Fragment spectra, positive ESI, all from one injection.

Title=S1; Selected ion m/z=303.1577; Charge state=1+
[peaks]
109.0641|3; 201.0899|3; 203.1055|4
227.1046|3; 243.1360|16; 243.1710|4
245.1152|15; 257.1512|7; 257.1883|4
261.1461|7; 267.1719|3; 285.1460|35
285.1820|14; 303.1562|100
Composition C18H23O4+; not identified further. Retention 462 s.
Annotated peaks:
109.0641 C7H9O+
201.0899 C13H13O2+
203.1055 C13H15O2+
227.1046 C15H15O2+
243.1360 C16H19O2+
245.1152 C15H17O3+
257.1512 C17H21O2+
261.1461 C16H21O3+
285.1460 C18H21O3+
303.1562 precursor

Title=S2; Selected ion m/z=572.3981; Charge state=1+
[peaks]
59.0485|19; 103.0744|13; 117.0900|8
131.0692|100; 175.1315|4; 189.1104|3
Ion C27H58NO11+, likely [M+NH4]+ of C27H54O11; structure open. Retention 467 s.
Annotated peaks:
59.0485 C3H7O+
103.0744 C5H11O2+
117.0900 C6H13O2+
131.0692 C6H11O3+
Chance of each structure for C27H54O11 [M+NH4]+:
CC(O)COC(C)COC(C)COC(C)COC(C)COC(C)COC(C)COC(C)COC(C)C(=O)O (in silico): 0.10
CC(O)COC(C)COC(C)COC(C)C(=O)OC(C)COC(C)COC(C)COC(C)COC(C)CO: 0.08
CC(O)COC(C)COC(C)COC(C)COC(C)COC(C)COC(C)COC(C)COCCC(=O)O: 0.07
not listed: 0.75

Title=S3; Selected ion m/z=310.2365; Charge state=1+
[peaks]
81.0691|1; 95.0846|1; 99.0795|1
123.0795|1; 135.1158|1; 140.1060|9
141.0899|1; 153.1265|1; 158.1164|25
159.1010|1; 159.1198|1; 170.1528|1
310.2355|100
Composition C18H32NO3+; not identified further. Retention 471 s.
Annotated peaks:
99.0795 C6H11O+
123.0795 C8H11O+
140.1060 C8H14NO+
141.0899 C8H13O2+
158.1164 C8H16NO2+
310.2355 precursor

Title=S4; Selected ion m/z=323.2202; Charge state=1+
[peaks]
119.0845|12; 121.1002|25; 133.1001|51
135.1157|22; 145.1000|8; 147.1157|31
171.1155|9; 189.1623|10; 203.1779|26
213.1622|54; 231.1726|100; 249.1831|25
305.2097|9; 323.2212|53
Composition C19H31O4+; not identified further. Retention 484 s.
Annotated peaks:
119.0845 C9H11+
121.1002 C9H13+
133.1001 C10H13+
135.1157 C10H15+
145.1000 C11H13+
147.1157 C11H15+
171.1155 C13H15+
189.1623 C14H21+
203.1779 C15H23+
213.1622 C16H21+
231.1726 C16H23O+
249.1831 C16H25O2+
305.2097 C19H29O3+
323.2212 precursor

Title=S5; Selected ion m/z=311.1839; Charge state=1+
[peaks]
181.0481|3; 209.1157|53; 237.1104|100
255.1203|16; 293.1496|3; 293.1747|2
Best ion formula, uncertain: C17H27O5+. Retention 485 s.
Annotated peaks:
209.1157 C12H17O3+
237.1104 C13H17O4+
255.1203 C13H19O5+

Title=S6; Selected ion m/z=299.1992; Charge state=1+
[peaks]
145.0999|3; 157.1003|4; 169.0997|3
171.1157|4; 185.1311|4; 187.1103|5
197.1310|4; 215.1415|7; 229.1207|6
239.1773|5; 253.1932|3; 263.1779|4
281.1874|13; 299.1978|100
Composition C20H27O2+; not identified further. Retention 488 s.
Annotated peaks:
145.0999 C11H13+
157.1003 C12H13+
169.0997 C13H13+
171.1157 C13H15+
185.1311 C14H17+
187.1103 C13H15O+
197.1310 C15H17+
215.1415 C15H19O+
229.1207 C15H17O2+
239.1773 C18H23+
253.1932 C19H25+
263.1779 C20H23+
281.1874 C20H25O+
299.1978 precursor

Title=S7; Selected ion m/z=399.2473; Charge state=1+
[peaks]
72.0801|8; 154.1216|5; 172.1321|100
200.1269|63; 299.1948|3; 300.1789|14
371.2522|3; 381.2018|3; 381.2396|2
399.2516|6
Best ion formula, uncertain: C20H35N2O6+. Retention 491 s.
Annotated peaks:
72.0801 C4H10N+
154.1216 C9H16NO+
172.1321 C9H18NO2+
200.1269 C10H18NO3+
300.1789 C15H26NO5+

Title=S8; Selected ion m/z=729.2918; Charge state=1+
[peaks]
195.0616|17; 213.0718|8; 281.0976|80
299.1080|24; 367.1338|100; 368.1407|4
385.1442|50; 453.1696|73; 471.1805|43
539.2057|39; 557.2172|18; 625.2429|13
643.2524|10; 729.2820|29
Ion C32H50NaO17+, likely [M+Na]+ of C32H50O17; structure open. Retention 493 s.
Annotated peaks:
195.0616 C8H12NaO4+
213.0718 C8H14NaO5+
281.0976 C12H18NaO6+
299.1080 C12H20NaO7+
367.1338 C16H24NaO8+
385.1442 C16H26NaO9+
453.1696 C20H30NaO10+
471.1805 C20H32NaO11+
539.2057 C24H36NaO12+
643.2524 C28H44NaO15+
729.2820 precursor
Chance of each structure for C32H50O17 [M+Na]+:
CC(O)CC(=O)OC(C)CC(=O)OC(C)CC(=O)OC(C)CC(=O)OC(C)CC(=O)OC(C)CC(=O)OC(C)CC(=O)OC(C)CC(=O)O (in silico): 0.23
not listed: 0.77

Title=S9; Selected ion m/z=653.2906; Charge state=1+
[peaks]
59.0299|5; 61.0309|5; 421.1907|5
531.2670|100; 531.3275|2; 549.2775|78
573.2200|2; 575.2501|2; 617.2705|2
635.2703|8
Ion C34H46NaO11+, likely [M+Na]+ of C34H46O11; structure open. Retention 510 s.
Annotated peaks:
531.2670 C31H40NaO6+
549.2775 C31H42NaO7+

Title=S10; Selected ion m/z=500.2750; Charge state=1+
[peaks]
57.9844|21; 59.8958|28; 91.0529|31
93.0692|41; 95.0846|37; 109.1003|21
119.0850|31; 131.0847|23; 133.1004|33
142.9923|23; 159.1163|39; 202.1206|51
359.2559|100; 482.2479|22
[M+H]+ of LPE 20:5, C25H42NO7P (rule-based lipid annotation). Retention 518 s.
Annotated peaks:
91.0529 C7H7+
93.0692 C7H9+
95.0846 C7H11+
109.1003 C8H13+
119.0850 C9H11+
131.0847 C10H11+
133.1004 C10H13+
159.1163 C12H15+
202.1206 C13H16NO+
359.2559 C23H35O3+

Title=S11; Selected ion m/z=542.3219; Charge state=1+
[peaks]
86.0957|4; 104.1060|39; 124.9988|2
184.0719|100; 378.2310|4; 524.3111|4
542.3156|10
Level 3: LPC 20:5 | C28H48NO7P | [M+H]+. Retention 525 s.
Annotated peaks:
86.0957 C5H12N+
104.1060 C5H14NO+
184.0719 C5H15NO4P+
542.3156 precursor

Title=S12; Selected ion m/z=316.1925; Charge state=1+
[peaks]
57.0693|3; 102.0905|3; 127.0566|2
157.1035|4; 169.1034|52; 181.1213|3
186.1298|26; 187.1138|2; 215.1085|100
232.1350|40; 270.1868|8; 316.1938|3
Ion C16H30NO3S+, likely [M+H]+ of C16H29NO3S; structure open. Retention 529 s.
Annotated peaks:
157.1035 C9H17S+
169.1034 C10H17S+
186.1298 C10H20NS+
215.1085 C11H19O2S+
232.1350 C11H22NO2S+
270.1868 C15H28NOS+
316.1938 precursor

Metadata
Source given for the study: environmental samples
Acquired on: LTQ Orbitrap Elite
Run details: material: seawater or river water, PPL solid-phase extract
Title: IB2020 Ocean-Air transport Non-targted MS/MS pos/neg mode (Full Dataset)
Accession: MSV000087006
